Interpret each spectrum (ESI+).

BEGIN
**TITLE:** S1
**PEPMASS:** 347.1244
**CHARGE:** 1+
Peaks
(204.0638) 19
(255.0755) 6
(269.0919) 7 = C15H13N2O3+
(273.0872) 7 = C14H13N2O4+
(283.1081) 14 = C16H15N2O3+
(301.1180) 6 = C16H17N2O4+
(311.1030) 50 = C17H15N2O4+
(329.1135) 100 = C17H17N2O5+
(330.1165) 12
(347.1233) 77 = C17H19N2O6+ (precursor)
END
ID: C17H19N2O6+; most likely C17H18N2O6 as [M+H]+. No structure assigned. tR 3.1 min.
Candidates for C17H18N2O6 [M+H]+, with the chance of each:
- O=Cc1cc(CCC(=O)O)c(Cc2[nH]c(C=O)cc2CCC(=O)O)[nH]1 (0.21)
- none of these (0.79)

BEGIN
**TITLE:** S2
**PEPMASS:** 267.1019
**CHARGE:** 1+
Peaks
(107.0493) 100 = C7H7O+
(119.0493) 12 = C8H7O+
(121.0284) 12 = C7H5O2+
(145.0652) 32 = C10H9O+
(147.0444) 16 = C9H7O2+
(221.0966) 42 = C16H13O+
(225.0913) 21 = C15H13O2+
(245.0704) 18
(249.0917) 32 = C17H13O2+
(249.1465) 12
END
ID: Composition C17H15O3+; not identified further. tR 3.2 min.

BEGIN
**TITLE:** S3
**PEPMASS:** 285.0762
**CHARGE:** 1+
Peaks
(107.0494) 13 = C7H7O+
(165.0700) 15 = C13H9+
(183.0811) 18 = C13H11O+
(193.0650) 13 = C14H9O+
(211.0755) 22 = C14H11O2+
(225.0920) 9
(239.0714) 10 = C15H11O3+
(267.0661) 77 = C16H11O4+
(267.1017) 19
(285.0766) 100 = C16H13O5+ (precursor)
END
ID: Composition C16H13O5+; not identified further. tR 3.2 min.
Candidates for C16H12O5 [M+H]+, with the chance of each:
- brazilein, O=C1C=C2CC3(O)COc4cc(O)ccc4C3=C2C=C1O (0.15)
- none of these (0.85)

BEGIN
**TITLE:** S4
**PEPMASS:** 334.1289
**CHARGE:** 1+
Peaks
(211.0758) 4 = C14H11O2+
(225.0915) 43 = C15H13O2+
(253.0865) 47 = C16H13O3+
(254.0894) 4
(257.0809) 20 = C15H13O4+
(271.0968) 100 = C16H15O4+
(272.1006) 6
(281.0800) 6
(299.0918) 90 = C17H15O5+
(300.0943) 4
END
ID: Composition C17H20NO6+; not identified further. tR 3.2 min.

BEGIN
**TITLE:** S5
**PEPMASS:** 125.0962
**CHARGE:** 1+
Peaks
(55.0184) 13 = C3H3O+
(55.0548) 79 = C4H7+
(67.0547) 16 = C5H7+
(69.0703) 22 = C5H9+
(79.0545) 23 = C6H7+
(81.0701) 43 = C6H9+
(84.9599) 14
(97.1013) 45 = C7H13+
(107.0856) 21 = C8H11+
(125.0963) 100 = C8H13O+ (precursor)
END
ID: Composition C8H13O+; not identified further. tR 3.2 min.

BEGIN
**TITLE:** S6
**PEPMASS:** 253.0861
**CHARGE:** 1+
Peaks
(67.0183) 8 = C4H3O+
(179.0857) 27 = C14H11+
(197.0597) 9 = C13H9O2+
(197.0963) 13 = C14H13O+
(207.0806) 30 = C15H11O+
(210.0679) 11 = C14H10O2+•
(211.0755) 10 = C14H11O2+
(211.0949) 11
(225.0912) 100 = C15H13O2+
(253.0856) 46 = C16H13O3+ (precursor)
END
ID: Composition C16H13O3+; not identified further. tR 3.2 min.

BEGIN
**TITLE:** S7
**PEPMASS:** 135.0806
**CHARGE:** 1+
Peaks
(55.0185) 14 = C3H3O+
(67.0549) 6 = C5H7+
(79.0545) 34 = C6H7+
(91.0543) 10 = C7H7+
(93.0701) 26 = C7H9+
(105.0700) 5 = C8H9+
(107.0491) 9 = C7H7O+
(107.0857) 55 = C8H11+
(117.0700) 11 = C9H9+
(135.0806) 100 = C9H11O+ (precursor)
END
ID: Composition C9H11O+; not identified further. tR 3.2 min.

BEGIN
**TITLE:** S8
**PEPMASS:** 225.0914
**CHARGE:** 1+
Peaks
(88.9219) 6
(131.0497) 17 = C9H7O+
(165.0544) 11
(183.0806) 25 = C13H11O+
(225.0916) 100 = C15H13O2+ (precursor)
END
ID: Composition C15H13O2+; not identified further. tR 3.3 min.
Candidates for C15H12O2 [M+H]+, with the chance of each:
- 1-(4-hydroxyphenyl)-1H-inden-5-ol, Oc1ccc(C2C=Cc3cc(O)ccc32)cc1 (0.08)
- 3H-cyclopenta[a]naphthalen-2-yl acetate, CC(=O)OC1=Cc2c(ccc3ccccc23)C1 (0.05)
- 3-(2-hydroxyphenyl)-2,3-dihydroinden-1-one, O=C1CC(c2ccccc2O)c2ccccc21 (0.03)
- phenyl 4-methylcyclohepta-1,3,5,6-tetraene-1-carboxylate, CC1=CC=C(C(=O)Oc2ccccc2)C=C=C1 (0.03)
- none of these (0.81)

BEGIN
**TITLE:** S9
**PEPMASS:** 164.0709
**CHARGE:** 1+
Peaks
(81.0701) 14 = C6H9+
(93.0699) 15 = C7H9+
(105.0701) 15 = C8H9+
(113.9641) 20
(119.0858) 15
(121.1014) 20
(136.0759) 100 = C8H10NO+
(141.9784) 18
(147.1171) 37
(164.0706) 31 = C9H10NO2+ (precursor)
END
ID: Composition C9H10NO2+; not identified further. tR 3.3 min.
Candidates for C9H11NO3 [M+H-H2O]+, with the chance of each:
- Tyrosine, NC(Cc1ccc(O)cc1)C(=O)O (0.15)
- 2-(2-imino-6-oxocyclohexylidene)propanoic acid, CC(C(=O)O)=C1C(=N)CCCC1=O (0.05)
- CC(=O)c1c(CO)cnc(C)c1O (0.04)
- 3-Hydroxyphenylalanine, NC(Cc1cccc(O)c1)C(=O)O (0.03)
- none of these (0.73)

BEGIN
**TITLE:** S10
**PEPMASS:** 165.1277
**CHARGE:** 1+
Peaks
(81.0701) 28 = C6H9+
(91.0544) 16 = C7H7+
(93.0700) 23 = C7H9+
(105.0701) 23 = C8H9+
(107.0857) 16 = C8H11+
(119.0856) 26 = C9H11+
(121.1013) 30 = C9H13+
(136.0760) 15
(147.1170) 64 = C11H15+
(165.1276) 100 = C11H17O+ (precursor)
END
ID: Composition C11H17O+; not identified further. Class: Organooxygen compounds. tR 3.3 min.

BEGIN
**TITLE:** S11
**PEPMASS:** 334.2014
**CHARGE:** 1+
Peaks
(87.0443) 21 = C4H7O2+
(138.8758) 3
(194.0413) 3
(230.1545) 48 = C15H20NO+
(248.1637) 14
(317.1748) 3 = C19H25O4+
(334.2018) 100 = C19H28NO4+ (precursor)
END
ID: Composition C19H28NO4+; not identified further. tR 3.4 min.

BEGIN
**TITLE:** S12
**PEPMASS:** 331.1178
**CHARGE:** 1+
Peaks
(107.0493) 4 = C7H7O+
(221.0962) 14 = C16H13O+
(225.0914) 15 = C15H13O2+
(249.0914) 26 = C17H13O2+
(253.0862) 14 = C16H13O3+
(267.1021) 56 = C17H15O3+
(268.1058) 5
(277.0866) 8 = C18H13O3+
(295.0970) 100 = C18H15O4+
(296.1004) 10
END
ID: C18H19O6+; most likely C18H18O6 as [M+H]+. No structure assigned. tR 3.4 min.
Candidates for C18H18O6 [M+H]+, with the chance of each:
- O=C(O)CCc1ccc(O)c(-c2cc(CCC(=O)O)ccc2O)c1 (0.26)
- O=C(O)CCc1ccc(Oc2cc(CCC(=O)O)ccc2O)cc1 (0.08)
- none of these (0.66)

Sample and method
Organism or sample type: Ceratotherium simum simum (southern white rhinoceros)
Mass spectrometer: Q Exactive
Study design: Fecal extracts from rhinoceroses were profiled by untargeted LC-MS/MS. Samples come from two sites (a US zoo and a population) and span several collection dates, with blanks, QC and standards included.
Setting: zoo
Latitude and longitude as deposited: 32.88 N, 117.23 W
Extract: methanol-water (1:1)
Sex: female
Method: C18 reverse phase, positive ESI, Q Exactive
Material: feces
Health: healthy
Dataset: SD Zoo - Rhino fecal samples 2019
Keywords: Rhino, fecal
